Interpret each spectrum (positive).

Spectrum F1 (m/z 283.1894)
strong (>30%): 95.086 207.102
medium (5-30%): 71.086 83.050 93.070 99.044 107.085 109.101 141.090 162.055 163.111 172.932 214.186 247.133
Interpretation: Ion formula C16H27O4+; adduct and structure open. Estimated probability 0.93. RT 519 s.
Peak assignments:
71.086 C5H11+
83.050 C5H7O+
93.070 C7H9+
95.086 C7H11+
99.044 C5H7O2+
107.085 C8H11+
109.101 C8H13+
141.090 C8H13O2+
163.111 C11H15O+

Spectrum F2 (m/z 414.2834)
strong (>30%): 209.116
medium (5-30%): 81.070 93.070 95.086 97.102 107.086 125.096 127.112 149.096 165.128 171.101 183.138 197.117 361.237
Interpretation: Ion C22H40NO6+, likely [M+NH4]+ of C22H36O6; structure open. Estimated probability 0.93. RT 522 s.
Peak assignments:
81.070 C6H9+
93.070 C7H9+
95.086 C7H11+
97.102 C7H13+
107.086 C8H11+
125.096 C8H13O+
127.112 C8H15O+
149.096 C10H13O+
165.128 C11H17O+
171.101 C9H15O3+
183.138 C11H19O2+
197.117 C11H17O3+
209.116 C12H17O3+
361.237 C22H33O4+ (loss of 2 H2O + NH3)

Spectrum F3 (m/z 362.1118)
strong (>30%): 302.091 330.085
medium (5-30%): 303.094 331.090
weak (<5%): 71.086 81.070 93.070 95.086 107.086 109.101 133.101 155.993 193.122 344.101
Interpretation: Ion C20H16N3O4+, likely [M+H]+ of C20H15N3O4; structure open. Estimated probability 0.95. RT 529 s.
Ranked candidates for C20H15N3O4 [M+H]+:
COC(=O)Cc1ccccc1Oc1cc(Oc2ccccc2C#N)ncn1 (0.48)
something else (0.52)
Peak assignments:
302.091 C18H12N3O2+ (loss of C2H4O2)
330.085 C19H12N3O3+ (loss of CH4O)
344.101 C20H14N3O3+ (loss of H2O)

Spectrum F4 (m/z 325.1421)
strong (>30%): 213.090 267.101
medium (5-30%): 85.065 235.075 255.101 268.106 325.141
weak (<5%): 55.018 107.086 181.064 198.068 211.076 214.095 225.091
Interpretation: Ion formula C20H21O4+; adduct and structure open. Estimated probability 0.98. RT 532 s.
Peak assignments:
85.065 C5H9O+
213.090 C14H13O2+
235.075 C16H11O2+ (loss of C4H10O2)
255.101 C16H15O3+ (loss of C4H6O)
267.101 C17H15O3+ (loss of C3H6O)
325.141 C20H21O4+ (precursor)

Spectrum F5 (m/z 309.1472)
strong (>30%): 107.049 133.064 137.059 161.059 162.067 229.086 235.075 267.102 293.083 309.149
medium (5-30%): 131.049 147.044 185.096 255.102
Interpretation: Ion formula C20H21O3+; adduct and structure open. Estimated probability 0.98. RT 536 s.
Peak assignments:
107.049 C7H7O+
131.049 C9H7O+
133.064 C9H9O+
137.059 C8H9O2+
147.044 C9H7O2+
161.059 C10H9O2+
162.067 C10H10O2+•
185.096 C13H13O+
229.086 C14H13O3+ (loss of C6H8)
235.075 C16H11O2+ (loss of C4H10O)
255.102 C16H15O3+ (loss of C4H6)
267.102 C17H15O3+ (loss of C3H6)
309.149 C20H21O3+ (precursor)

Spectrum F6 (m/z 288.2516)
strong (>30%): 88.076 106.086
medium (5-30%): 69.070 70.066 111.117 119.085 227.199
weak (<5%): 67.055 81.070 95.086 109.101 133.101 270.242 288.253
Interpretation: Putatively Lauryl diethanolamide (C16H33NO3, [M+H]+): CCCCCCCCCCCC(=O)N(CCO)CCO Chain, branch and double-bond positions are not determined. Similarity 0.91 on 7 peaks. RT 543 s.
Peak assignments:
67.055 C5H7+
70.066 C4H8N+
81.070 C6H9+
88.076 C4H10NO+
95.086 C7H11+
106.086 C4H12NO2+
109.101 C8H13+
227.199 C14H27O2+ (loss of C2H7NO)
270.242 C16H32NO2+ (loss of H2O)
288.253 C16H34NO3+ (precursor)

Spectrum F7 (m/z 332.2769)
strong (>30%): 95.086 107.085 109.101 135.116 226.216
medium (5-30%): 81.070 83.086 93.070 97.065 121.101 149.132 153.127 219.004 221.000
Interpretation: Ion formula C18H38NO4+; adduct and structure open. Estimated probability 0.94. RT 544 s.
Peak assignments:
81.070 C6H9+
83.086 C6H11+
93.070 C7H9+
95.086 C7H11+
97.065 C6H9O+
107.085 C8H11+
109.101 C8H13+
121.101 C9H13+
135.116 C10H15+
149.132 C11H17+
153.127 C10H17O+
226.216 C14H28NO+

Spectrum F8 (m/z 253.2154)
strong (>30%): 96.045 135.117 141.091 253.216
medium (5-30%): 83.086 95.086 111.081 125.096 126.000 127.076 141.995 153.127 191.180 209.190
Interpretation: Ion formula C16H29O2+; adduct and structure open. Estimated probability 0.99. RT 547 s.
Peak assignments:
83.086 C6H11+
95.086 C7H11+
111.081 C7H11O+
125.096 C8H13O+
127.076 C7H11O2+
135.117 C10H15+
141.091 C8H13O2+
153.127 C10H17O+
191.180 C14H23+ (loss of C2H6O2)
209.190 C14H25O+ (loss of C2H4O)
253.216 C16H29O2+ (precursor)

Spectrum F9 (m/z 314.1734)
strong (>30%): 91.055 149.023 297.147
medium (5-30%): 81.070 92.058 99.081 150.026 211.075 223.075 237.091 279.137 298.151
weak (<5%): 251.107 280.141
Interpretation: Ion formula C19H24NO3+; adduct and structure open. Estimated probability 0.98. RT 553 s.
Peak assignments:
81.070 C6H9+
91.055 C7H7+
99.081 C6H11O+
149.023 C8H5O3+
211.075 C14H11O2+
237.091 C16H13O2+ (loss of C3H11NO)
279.137 C19H19O2+ (loss of H2O + NH3)
297.147 C19H21O3+ (loss of NH3)

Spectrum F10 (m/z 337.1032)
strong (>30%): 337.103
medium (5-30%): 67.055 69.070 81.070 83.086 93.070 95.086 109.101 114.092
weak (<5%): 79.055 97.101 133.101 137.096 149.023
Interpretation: Ion C18H18NaO5+, likely [M+Na]+ of C18H18O5; structure open. Estimated probability 0.93. RT 561 s.
Peak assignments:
67.055 C5H7+
69.070 C5H9+
79.055 C6H7+
81.070 C6H9+
83.086 C6H11+
93.070 C7H9+
95.086 C7H11+
97.101 C7H13+
109.101 C8H13+
133.101 C10H13+
137.096 C9H13O+
149.023 C8H5O3+
337.103 C18H18NaO5+ (precursor)

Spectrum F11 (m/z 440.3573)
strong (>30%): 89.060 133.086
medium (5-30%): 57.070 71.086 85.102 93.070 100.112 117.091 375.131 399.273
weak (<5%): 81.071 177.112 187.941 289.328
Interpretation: Ion C22H50NO7+, likely [M+NH4]+ of C22H46O7; structure open. Class: Organooxygen compounds. Estimated probability 0.93. RT 569 s.
Ranked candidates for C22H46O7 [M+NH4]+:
CCCCCCCCCCOCCOCCOCCOCCOCCOCCO (0.49)
something else (0.51)
Peak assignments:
57.070 C4H9+
71.086 C5H11+
81.071 C6H9+
85.102 C6H13+
89.060 C4H9O2+
93.070 C7H9+
117.091 C6H13O2+
133.086 C6H13O3+
177.112 C8H17O4+

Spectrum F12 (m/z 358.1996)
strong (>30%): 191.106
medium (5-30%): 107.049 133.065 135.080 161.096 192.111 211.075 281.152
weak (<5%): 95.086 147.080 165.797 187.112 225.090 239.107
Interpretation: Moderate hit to Bisphenol A diglycidyl ether, CC(C)(c1ccc(OCC2CO2)cc1)c1ccc(OCC2CO2)cc1; C21H24O4 as [M+NH4]+. The formula is firmer than the structure. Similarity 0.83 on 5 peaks. RT 576 s.
Peak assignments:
107.049 C7H7O+
133.065 C9H9O+
135.080 C9H11O+
161.096 C11H13O+
191.106 C12H15O2+
281.152 C19H21O2+ (loss of C2H7NO2)

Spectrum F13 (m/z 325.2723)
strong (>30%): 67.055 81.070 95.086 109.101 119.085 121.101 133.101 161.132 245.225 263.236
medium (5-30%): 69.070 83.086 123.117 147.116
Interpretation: Ion formula C20H37O3+; adduct and structure open. Estimated probability 0.99. RT 599 s.
Peak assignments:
67.055 C5H7+
69.070 C5H9+
81.070 C6H9+
83.086 C6H11+
95.086 C7H11+
109.101 C8H13+
119.085 C9H11+
121.101 C9H13+
123.117 C9H15+
133.101 C10H13+
147.116 C11H15+
161.132 C12H17+
245.225 C18H29+ (loss of C2H8O3)
263.236 C18H31O+ (loss of C2H6O2)

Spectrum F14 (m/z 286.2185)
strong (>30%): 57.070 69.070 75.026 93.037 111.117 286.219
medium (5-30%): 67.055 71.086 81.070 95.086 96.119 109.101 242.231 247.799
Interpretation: The ion is best explained as C16H32NOS+. RT 615 s.
Peak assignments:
57.070 C4H9+
67.055 C5H7+
69.070 C5H9+
71.086 C5H11+
75.026 C3H7S+
81.070 C6H9+
93.037 C3H9OS+
95.086 C7H11+
109.101 C8H13+
111.117 C8H15+
286.219 C16H32NOS+ (precursor)

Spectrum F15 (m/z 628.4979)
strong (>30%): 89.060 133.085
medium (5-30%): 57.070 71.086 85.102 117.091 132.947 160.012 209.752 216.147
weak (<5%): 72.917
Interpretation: Ion C32H70NO10+, likely [M+NH4]+ of C32H66O10; structure open. Estimated probability 0.93. RT 652 s.
Ranked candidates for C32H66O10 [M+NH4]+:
CCCCCCCCCCCCCCOCCOCCOCCOCCOCCOCCOCCOCCOCCO (0.50)
something else (0.50)
Peak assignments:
57.070 C4H9+
71.086 C5H11+
85.102 C6H13+
89.060 C4H9O2+
117.091 C6H13O2+
133.085 C6H13O3+

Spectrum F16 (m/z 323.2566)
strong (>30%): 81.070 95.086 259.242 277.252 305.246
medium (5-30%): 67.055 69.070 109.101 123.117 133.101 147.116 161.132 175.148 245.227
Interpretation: Level 3: related to the [M+H-2H2O]+ ion of bempedoic acid, CC(C)(CCCCCC(O)CCCCCC(C)(C)C(=O)O)C(=O)O, with +CH2 (+14.0157 Da). Ion formula C20H35O3+. The link is tentative. RT 669 s.
Peak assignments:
67.055 C5H7+
69.070 C5H9+
81.070 C6H9+
95.086 C7H11+
109.101 C8H13+
123.117 C9H15+
133.101 C10H13+
147.116 C11H15+
161.132 C12H17+
175.148 C13H19+
245.227 C18H29+ (loss of C2H6O3)
259.242 C19H31+ (loss of CH2O2 + H2O)
277.252 C19H33O+ (loss of CH2O2)
305.246 C20H33O2+ (loss of H2O)

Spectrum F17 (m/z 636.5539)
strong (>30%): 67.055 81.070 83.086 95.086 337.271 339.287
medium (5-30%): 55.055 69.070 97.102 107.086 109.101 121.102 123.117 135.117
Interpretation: Ion C39H74NO5+, likely [M+NH4]+ of C39H70O5; structure open. Estimated probability 0.98. RT 769 s.
Peak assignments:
55.055 C4H7+
67.055 C5H7+
69.070 C5H9+
81.070 C6H9+
83.086 C6H11+
95.086 C7H11+
97.102 C7H13+
107.086 C8H11+
109.101 C8H13+
121.102 C9H13+
123.117 C9H15+
135.117 C10H15+
337.271 C21H37O3+
339.287 C21H39O3+

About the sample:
Organisms in the study include: Bacteria, Fungi
Acquired on: Q Exactive Plus
Study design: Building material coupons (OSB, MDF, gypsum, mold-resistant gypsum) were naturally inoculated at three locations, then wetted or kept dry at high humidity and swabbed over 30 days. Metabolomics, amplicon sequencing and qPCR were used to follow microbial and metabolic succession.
Material: building material coupon swab
Setting: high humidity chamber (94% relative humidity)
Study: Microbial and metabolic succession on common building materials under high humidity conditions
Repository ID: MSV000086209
